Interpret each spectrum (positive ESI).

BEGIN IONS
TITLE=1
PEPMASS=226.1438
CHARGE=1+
109.1017 100 C8H13+
119.0860 44 C9H11+
76.0401 36 C2H6NO2+
123.1172 36 C9H15+
120.0893 28
180.1109 20
179.1071 19 C11H15O2+ (CH5NO lost)
165.0914 18 C10H13O2+ (C2H7NO lost)
180.1384 16 C11H18NO+ (CH2O2 lost)
133.1016 15 C10H13+ (C2H7NO3 lost)
166.0947 14
151.1121 14 C10H15O+ (C2H5NO2 lost)
162.0999 14
161.0965 14 C11H13O+ (CH7NO2 lost)
END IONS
Likely formula C12H19NO3 ([M+H]+, ion C12H20NO3+). Class: Carboxylic acids and derivatives. Confidence 0.81. Retention 667 s.

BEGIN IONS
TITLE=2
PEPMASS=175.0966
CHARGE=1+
83.0863 100 C6H11+ (C2H4O4 lost)
111.0810 41 C7H11O+ (CH2O2 + H2O lost)
157.0863 26 C8H13O3+ (H2O lost)
175.0971 23 C8H15O4+ precursor
69.0708 13 C5H9+
55.0552 12 C4H7+
139.0758 8 C8H11O2+ (2 H2O lost)
129.0915 7 C7H13O2+ (CH2O2 lost)
END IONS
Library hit: Suberic acid; C8H14O4; [M+H]+; C(=O)(O)CCCCCCC(=O)O. Retention 667 s.

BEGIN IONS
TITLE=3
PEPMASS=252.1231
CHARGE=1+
136.0762 100 C8H10NO+ tyrosine immonium
165.0551 56 C9H9O3+ (*C(Cc1ccc(O)cc1)C(=O)O)
182.0818 47 C9H12NO3+ (*NC(Cc1ccc(O)cc1)C(=O)O)
120.0814 15 C8H10N+ phenylalanine immonium
71.0501 6 C4H7O+ (*C(=O)CCC)
123.0447 5 C7H7O2+
166.0867 4 C9H12NO2+ (C4H6O2 lost)
119.0497 4 C8H7O+
147.0446 4 C9H7O2+
206.1183 4 C12H16NO2+ (CH2O2 lost)
END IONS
[M+H]+ of Tyr-C4:0 (C13H17NO4); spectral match. c1cc(CC(NC(=O)CCC)C(=O)O)ccc1O. Retention 667 s.

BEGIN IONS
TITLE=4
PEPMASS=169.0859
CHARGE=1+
109.0655 100 C7H9O+ (C2H4O2 lost)
111.0447 76 C6H7O2+ (C3H6O lost)
123.0811 59 C8H11O+ (CH2O2 lost)
81.0708 56 C6H9+ (C3H4O3 lost)
107.0863 46 C8H11+ (CH2O3 lost)
169.0869 35 C9H13O3+ precursor
125.0603 30 C7H9O2+ (C2H4O lost)
93.0343 27 C6H5O+ (C3H8O2 lost)
123.1175 27
95.0863 26 C7H11+ (C2H2O3 lost)
109.1020 26
93.0707 19 C7H9+ (C2H4O3 lost)
151.1124 19
151.0759 18 C9H11O2+ (H2O lost)
END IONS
The ion is C9H13O3+. Confidence 1.00. Retention 668 s.

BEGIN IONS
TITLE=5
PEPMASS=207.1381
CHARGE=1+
161.0966 100 C11H13O+ (C2H6O lost)
119.0861 58 C9H11+ (C4H8O2 lost)
87.0448 48 C4H7O2+
189.0916 46
161.1329 36 C12H17+ (CH2O2 lost)
133.1017 32 C10H13+ (C3H6O2 lost)
207.1385 31 C13H19O2+ precursor
179.1071 25 C11H15O2+ (C2H4 lost)
125.0603 21 C7H9O2+ (C6H10 lost)
147.0809 19 C10H11O+ (C3H8O lost)
105.0705 19 C8H9+
123.1173 18 C9H15+ (C4H4O2 lost)
163.1122 17 C11H15O+ (C2H4O lost)
143.0861 17 C11H11+ (C2H8O2 lost)
END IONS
The ion is C13H19O2+. Confidence 0.99. Retention 668 s.

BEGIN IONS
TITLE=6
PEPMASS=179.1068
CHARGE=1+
119.0861 100 C9H11+ (C2H4O2 lost)
133.1017 30 C10H13+ (CH2O2 lost)
179.1072 27 C11H15O2+ precursor
161.0966 19 C11H13O+ (H2O lost)
91.0550 17 C7H7+ (C4H8O2 lost)
137.0966 12 C9H13O+ (C2H2O lost)
117.0705 6 C9H9+ (C2H6O2 lost)
105.0706 5 C8H9+ (C3H6O2 lost)
END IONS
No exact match. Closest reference: 3-hydroxy-4,6-nonadienoic acid, CCC=CC=CC(O)CC(=O)O ([M+H-H2O]+ 153.0910), shifted by +26.0157 (+C2H2). Ion formula C11H15O2+. Likely change: C2H2 more (two carbons and a double bond). Treat the relationship as a lead only. Possibly an in-source product of scan 1. Retention 669 s.

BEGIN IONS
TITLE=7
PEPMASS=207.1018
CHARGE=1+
161.0966 100 C11H13O+ (CH2O2 lost)
161.1329 93
119.0861 73 C9H11+ (C3H4O3 lost)
87.0448 56 C4H7O2+
133.1017 43 C10H13+ (C2H2O3 lost)
189.0917 37 C12H13O2+ (H2O lost)
105.0706 30 C8H9+
147.0810 24 C10H11O+ (C2H4O2 lost)
189.1279 24
125.0603 22 C7H9O2+ (C5H6O lost)
207.1014 22 C12H15O3+ precursor
91.0550 22 C7H7+
179.1070 20 C11H15O2+ (CO lost)
143.0861 20 C11H11+ (CH2O2 + H2O lost)
END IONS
The ion is C12H15O3+. Confidence 0.99. Retention 669 s.

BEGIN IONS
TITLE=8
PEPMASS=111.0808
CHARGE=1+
111.0811 100 C7H11O+ precursor
55.0553 71 C4H7+ (C3H4O lost)
83.0500 36 C5H7O+ (C2H4 lost)
69.0708 35 C5H9+ (C2H2O lost)
93.0707 35 C7H9+ (H2O lost)
83.0864 20 C6H11+ (CO lost)
91.0551 19
55.0189 16 C3H3O+ (C4H8 lost)
67.0552 13 C5H7+ (C2H4O lost)
88.0050 13
79.0188 12
95.0498 10 C6H7O+ (CH4 lost)
56.9658 9
83.0612 9
END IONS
The ion is C7H11O+. Possibly formed in the source. Confidence 0.99. Retention 669 s.

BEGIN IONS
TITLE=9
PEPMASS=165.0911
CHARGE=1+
119.0861 100 C9H11+ (CH2O2 lost)
137.0966 29 C9H13O+ (CO lost)
91.0550 26 C7H7+ (C3H6O2 lost)
123.0447 21 C7H7O2+ (C3H6 lost)
120.0815 18
165.0916 14 C10H13O2+ precursor
147.0809 11 C10H11O+ (H2O lost)
147.0446 7
105.0705 6 C8H9+ (C2H4O2 lost)
109.1019 6 C8H13+ (C2O2 lost)
119.0500 6 C8H7O+ (C2H6O lost)
93.0706 5 C7H9+ (C3H4O2 lost)
123.0810 5 C8H11O+ (C2H2O lost)
95.0499 4 C6H7O+ (C4H6O lost)
END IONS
Precursor ion composition C10H13O2+; no structure assigned. Retention 670 s.

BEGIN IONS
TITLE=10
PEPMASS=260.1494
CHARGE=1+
179.1071 100 C11H15O2+ (CH7NO3 lost)
165.0915 51 C10H13O2+ (C2H9NO3 lost)
225.1127 28 C12H17O4+ (H2O + NH3 lost)
207.1022 28 C12H15O3+ (2 H2O + NH3 lost)
119.0860 21 C9H11+
161.0965 19 C11H13O+ (CH9NO4 lost)
189.0916 18 C12H13O2+ (H9NO3 lost)
161.1328 7
133.1015 6 C10H13+
242.2122 6
137.0966 5 C9H13O+
224.2016 5
147.0807 4 C10H11O+
107.0862 4 C8H11+
END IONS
Likely formula C12H18O5 ([M+NH4]+, ion C12H22NO5+). Confidence 0.96. Retention 670 s.

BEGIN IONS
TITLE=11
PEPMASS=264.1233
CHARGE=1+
147.0445 100 C9H7O2+
118.0869 24 C5H12NO2+
236.1288 17 C13H18NO3+ (CO lost)
152.0711 14 C8H10NO2+
208.1340 12 C12H18NO2+ (C2O2 lost)
116.0712 10 C5H10NO2+
264.1265 7 C14H18NO4+ precursor
218.1177 6 C13H16NO2+ (CH2O2 lost)
162.1283 5 C11H16N+
70.0661 5 C4H8N+
193.0867 4
121.1018 4
190.1231 3
108.0816 3
END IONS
Likely formula C14H17NO4 ([M+H]+, ion C14H18NO4+). Confidence 0.77. Retention 672 s.

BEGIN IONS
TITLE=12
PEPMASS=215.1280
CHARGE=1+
215.1284 100 C11H19O4+ precursor
133.1017 83 C10H13+ (CH6O4 lost)
151.1123 59 C10H15O+ (CH2O2 + H2O lost)
123.0811 33 C8H11O+ (C3H8O3 lost)
109.1019 31 C8H13+
197.1179 20 C11H17O3+ (H2O lost)
197.0453 18
179.1075 18 C11H15O2+ (2 H2O lost)
161.0967 17 C11H13O+ (3 H2O lost)
91.0550 12 C7H7+
95.0863 11 C7H11+
107.0863 11 C8H11+
137.0966 10 C9H13O+ (C2H6O3 lost)
97.0656 9 C6H9O+
END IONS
The ion is C11H19O4+. Confidence 1.00. Retention 673 s.

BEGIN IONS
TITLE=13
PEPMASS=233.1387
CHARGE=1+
215.1285 100 C11H19O4+ (H2O lost)
133.1017 64 C10H13+
151.1123 51 C10H15O+ (CH6O4 lost)
179.1074 17 C11H15O2+ (3 H2O lost)
197.1179 15 C11H17O3+ (2 H2O lost)
109.1019 13 C8H13+
161.0965 12 C11H13O+ (H8O4 lost)
91.0550 8 C7H7+
107.0862 7 C8H11+
105.0706 5 C8H9+
169.1230 4 C10H17O2+ (CH2O2 + H2O lost)
93.0707 4 C7H9+
216.1318 4
188.0713 4
END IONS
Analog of Hydroxysebacic acid (O=C(O)CCCCCCC(O)CC(=O)O); mass difference +14.0157, +CH2. Likely C11H20O5, observed as [M+H]+. Reads as one more CH2 (methylated form or homolog). The link is tentative. Retention 673 s.

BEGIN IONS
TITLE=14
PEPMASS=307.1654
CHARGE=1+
164.0710 100 C9H10NO2+
138.0918 34 C8H12NO+
182.0818 22 C9H12NO3+
152.0710 17 C8H10NO2+
261.0991 17
136.0761 6 C8H10NO+
126.0919 4
170.0816 3
243.0885 3
END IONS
The ion is C16H23N2O4+. Confidence 0.99. Retention 674 s.

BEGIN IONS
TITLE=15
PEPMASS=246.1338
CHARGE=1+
86.0972 100 C5H12N+
182.1180 54 C10H16NO2+ (CH2O2 + H2O lost)
163.1487 28
114.0556 28 C5H8NO2+
132.1024 26 C6H14NO2+
87.0449 19 C4H7O2+
200.1288 19 C10H18NO3+ (CH2O2 lost)
115.0396 18 C5H7O3+
164.1523 17
107.0863 16 C8H11+
148.0608 15 C5H10NO4+ (C6H10O lost)
121.1017 13 C9H13+
193.1232 12
130.0504 12 C5H8NO3+
END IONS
Likely formula C11H19NO5 ([M+H]+, ion C11H20NO5+). Confidence 0.91. Retention 675 s.

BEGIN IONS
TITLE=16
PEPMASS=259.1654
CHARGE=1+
223.1450 100 C12H19N2O2+ (2 H2O lost)
241.1565 44 C12H21N2O3+ (H2O lost)
154.1231 28 C9H16NO+
177.1280 27
195.1387 26
205.1231 22
159.1173 11
180.1389 11 C11H18NO+ (CH5NO3 lost)
172.1338 8 C9H18NO2+ (C3H5NO2 lost)
149.1330 8 C11H17+
139.0757 7 C8H11O2+
135.1173 7 C10H15+
198.1497 7 C11H20NO2+ (CH3NO2 lost)
123.0811 7 C8H11O+
END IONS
Likely formula C12H22N2O4 ([M+H]+, ion C12H23N2O4+). Class: Fatty Acyls. Confidence 0.84. Retention 675 s.

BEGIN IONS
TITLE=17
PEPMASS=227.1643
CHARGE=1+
167.1070 100 C10H15O2+ (C3H8O lost)
149.0964 99 C10H13O+ (C3H10O2 lost)
191.1072 28
167.0707 26
145.1016 25 C11H13+ (C2H10O3 lost)
163.1122 21 C11H15O+ (C2H8O2 lost)
107.0861 20 C8H11+
121.1017 19 C9H13+
125.0965 18 C8H13O+
131.0860 18 C10H11+ (C3H12O3 lost)
209.1180 17
133.1016 16 C10H13+ (C3H10O3 lost)
191.1435 15 C13H19O+ (2 H2O lost)
109.1017 13 C8H13+
END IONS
Likely formula C13H22O3 ([M+H]+, ion C13H23O3+). Confidence 0.95. Retention 676 s.

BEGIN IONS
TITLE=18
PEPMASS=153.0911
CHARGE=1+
93.0706 100 C7H9+ (C2H4O2 lost)
95.0499 84 C6H7O+ (C3H6O lost)
107.0862 74 C8H11+ (CH2O2 lost)
135.0809 59 C9H11O+ (H2O lost)
111.0810 54 C7H11O+ (C2H2O lost)
153.0915 54 C9H13O2+ precursor
107.0498 51 C7H7O+ (C2H6O lost)
79.0550 37 C6H7+ (C3H6O2 lost)
125.0603 35 C7H9O2+ (C2H4 lost)
111.0446 32 C6H7O2+ (C3H6 lost)
83.0499 31 C5H7O+ (C4H6O lost)
109.1018 25 C8H13+ (CO2 lost)
97.0655 25 C6H9O+ (C3H4O lost)
125.0967 22 C8H13O+ (CO lost)
END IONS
The ion is C9H13O2+. Confidence 1.00. Retention 676 s.

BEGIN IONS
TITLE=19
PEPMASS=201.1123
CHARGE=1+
109.1017 100 C8H13+ (C2H4O4 lost)
137.0965 22 C9H13O+ (CH2O2 + H2O lost)
127.1123 17 C8H15O+ (C2H2O3 lost)
155.1071 12 C9H15O2+ (CH2O2 lost)
67.0552 8 C5H7+
165.0915 8 C10H13O2+ (2 H2O lost)
95.0862 7 C7H11+
81.0707 5 C6H9+
83.0863 5 C6H11+
97.0655 4 C6H9O+
119.0861 4
123.0810 3
END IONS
The ion is C10H17O4+. Confidence 1.00. Retention 678 s.
Possible structures for C10H16O4 [M+H]+ (probability): 0.47 Camphoric acid, CC1(C(=O)O)CCC(C(=O)O)C1(C)C; 0.03 alpha-Carboxy-delta-nonalactone, CCCCC1CCC(C(=O)O)C(=O)O1; 0.50 none of these

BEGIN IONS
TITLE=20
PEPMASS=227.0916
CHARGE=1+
167.0707 100 C9H11O3+ (C2H4O2 lost)
167.1068 82
149.0964 78 C10H13O+ (CH2O4 lost)
145.1015 19
191.1071 19
163.1122 15
131.0859 14 C10H11+ (CH4O5 lost)
107.0860 12 C8H11+
209.1177 12
121.1016 9 C9H13+
177.0550 8 C10H9O3+ (CH6O2 lost)
105.0705 7 C8H9+
133.1015 7
147.1172 6
END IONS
Likely formula C11H14O5 ([M+H]+, ion C11H15O5+). Confidence 0.93. Retention 678 s.

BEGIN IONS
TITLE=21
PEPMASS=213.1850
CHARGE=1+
177.1642 100 C13H21+ (2 H2O lost)
121.1016 45
107.0861 33 C8H11+
99.0811 26 C6H11O+
95.0862 23 C7H11+
135.1172 20 C10H15+ (C3H10O2 lost)
109.0653 19 C7H9O+
111.0810 15 C7H11O+
195.1749 11 C13H23O+ (H2O lost)
93.0706 11 C7H9+
81.0707 10 C6H9+
137.1329 8 C10H17+ (C3H8O2 lost)
213.1854 7 C13H25O2+ precursor
153.0914 7
END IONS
Likely formula C13H24O2 ([M+H]+, ion C13H25O2+). Confidence 0.87. Retention 678 s.

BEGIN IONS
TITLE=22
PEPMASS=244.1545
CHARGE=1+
167.1071 100 C10H15O2+ (C2H7NO2 lost)
149.0965 85 C10H13O+ (C2H9NO3 lost)
209.1179 52 C12H17O3+ (H2O + NH3 lost)
191.1073 40 C12H15O2+ (2 H2O + NH3 lost)
167.0708 38 C9H11O3+ (C3H11NO lost)
145.1017 30 C11H13+ (CH9NO4 lost)
163.1122 19 C11H15O+ (CH7NO3 lost)
188.1271 16
227.1283 16 C12H19O4+ (NH3 lost)
216.1220 16
180.1110 15
131.0860 15 C10H11+
179.1073 13 C11H15O2+ (CH7NO2 lost)
187.1237 13
END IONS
The ion is C12H22NO4+. Confidence 1.00. Retention 678 s.

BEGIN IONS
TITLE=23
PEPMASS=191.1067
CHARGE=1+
131.0860 100 C10H11+ (C2H4O2 lost)
145.1016 45 C11H13+ (CH2O2 lost)
191.1073 45 C12H15O2+ precursor
146.0605 25
174.0555 22
149.9312 15
108.9049 14
119.0861 13 C9H11+ (C3H4O2 lost)
133.1017 13 C10H13+ (C2H2O2 lost)
81.0707 13 C6H9+
105.0706 12 C8H9+ (C4H6O2 lost)
147.1172 10 C11H15+ (CO2 lost)
149.0966 10 C10H13O+ (C2H2O lost)
173.1330 9
END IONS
The ion is C12H15O2+. Confidence 0.99. Retention 680 s.

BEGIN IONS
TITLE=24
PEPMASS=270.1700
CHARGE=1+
252.1598 100 C14H22NO3+ (H2O lost)
270.1704 80 C14H24NO4+ precursor
116.0711 17 C5H10NO2+
234.1492 4 C14H20NO2+ (2 H2O lost)
252.0351 4
70.0660 4
128.1074 3
END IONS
The ion is C14H24NO4+. Confidence 1.00. Retention 681 s.

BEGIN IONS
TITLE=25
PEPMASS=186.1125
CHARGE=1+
140.1073 100 C8H14NO+ (CH2O2 lost)
186.1131 50 C9H16NO3+ precursor
122.0687 24
81.0707 20 C6H9+
123.1173 17
121.0654 15 C8H9O+ (CH7NO2 lost)
122.0971 14 C8H12N+ (CH2O2 + H2O lost)
84.0816 9 C5H10N+
67.0552 8 C5H7+
144.0483 7
112.1127 6 C7H14N+ (C2H2O3 lost)
86.0972 6 C5H12N+
84.0452 5 C4H6NO+
109.0655 5 C7H9O+ (C2H7NO2 lost)
END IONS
The ion is C9H16NO3+. Confidence 0.99. Retention 681 s.

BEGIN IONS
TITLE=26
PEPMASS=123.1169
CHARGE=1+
81.0707 100 C6H9+ (C3H6 lost)
67.0552 40 C5H7+ (C4H8 lost)
123.1173 21 C9H15+ precursor
95.0499 20
79.0551 19 C6H7+ (C3H8 lost)
95.0862 11 C7H11+ (C2H4 lost)
55.0553 7 C4H7+ (C5H8 lost)
END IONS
The ion is C9H15+. Possibly formed in the source. Confidence 1.00. Retention 682 s.

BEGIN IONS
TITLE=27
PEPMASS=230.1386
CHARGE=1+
99.0810 100 C6H11O+
109.1017 29 C8H13+
81.0706 15 C6H9+
212.1288 12 C11H18NO3+ (H2O lost)
156.0658 10 C7H10NO3+ (C4H10O lost)
230.1393 9 C11H20NO4+ precursor
166.1230 8 C10H16NO+ (CH2O2 + H2O lost)
137.0965 7 C9H13O+ (C2H7NO3 lost)
76.0401 6 C2H6NO2+
155.1071 4 C9H15O2+ (C2H5NO2 lost)
END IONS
The ion is C11H20NO4+. Confidence 1.00. Retention 683 s.

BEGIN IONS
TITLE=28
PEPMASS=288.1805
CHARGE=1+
270.1706 100 C14H24NO4+ (H2O lost)
252.1600 70 C14H22NO3+ (2 H2O lost)
191.1072 32 C12H15O2+ (C2H11NO3 lost)
181.1228 27 C11H17O2+
163.1121 20 C11H15O+
227.1282 18 C12H19O4+ (C2H7NO lost)
111.0446 15 C6H7O2+
62.0610 13 C2H8NO+
209.1178 9 C12H17O3+ (C2H9NO2 lost)
109.1018 7 C8H13+
153.1278 7 C10H17O+
253.1439 6 C14H21O4+ (H2O + NH3 lost)
244.1813 5
173.0966 5 C12H13O+
END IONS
Likely formula C14H25NO5 ([M+H]+, ion C14H26NO5+). Confidence 0.97. Retention 683 s.
Possible structures for C14H25NO5 [M+H]+ (probability): 0.31 O=C(O)CCCCCCCC(=O)CCC(=O)NCCO; 0.69 none of these

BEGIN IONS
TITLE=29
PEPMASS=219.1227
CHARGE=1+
173.1176 100 C9H17O3+ (CH2O2 lost)
155.1069 100 C9H15O2+ (CH2O2 + H2O lost)
109.1017 86 C8H13+
67.0551 19 C5H7+
137.0965 9 C9H13O+ (CH6O4 lost)
119.0860 7 C9H11+
127.1122 5 C8H15O+ (C2H4O4 lost)
95.0862 5 C7H11+
END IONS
Likely formula C10H18O5 ([M+H]+, ion C10H19O5+). Confidence 1.00. Retention 684 s.
Possible structures for C10H18O5 [M+H]+ (probability): 0.44 2-Hydroxydecanedioic acid, O=C(O)CCCCCCCC(O)C(=O)O; 0.56 none of these

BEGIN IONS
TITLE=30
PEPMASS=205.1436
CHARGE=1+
123.1173 100 C9H15+ (CH6O4 lost)
81.0707 76 C6H9+
141.1278 34 C9H17O+ (CH2O2 + H2O lost)
67.0552 29 C5H7+
188.0712 18
160.0762 16
87.0448 6 C4H7O2+
83.0863 5 C6H11+
55.0553 5 C4H7+
146.0605 4
95.0863 4
118.0657 4
188.0353 3
END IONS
Likely formula C10H20O4 ([M+H]+, ion C10H21O4+). Confidence 0.99. Retention 684 s.
Possible structures for C10H20O4 [M+H]+ (probability): 0.16 2,10-dihydroxydecanoic acid, O=C(O)C(O)CCCCCCCCO; 0.84 none of these

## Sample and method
Source given for the study: C57BL/6
MS platform: Q-Exactive
Study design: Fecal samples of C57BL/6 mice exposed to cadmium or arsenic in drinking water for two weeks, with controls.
Method: nanoLC Q-Exactive positive DDA
Data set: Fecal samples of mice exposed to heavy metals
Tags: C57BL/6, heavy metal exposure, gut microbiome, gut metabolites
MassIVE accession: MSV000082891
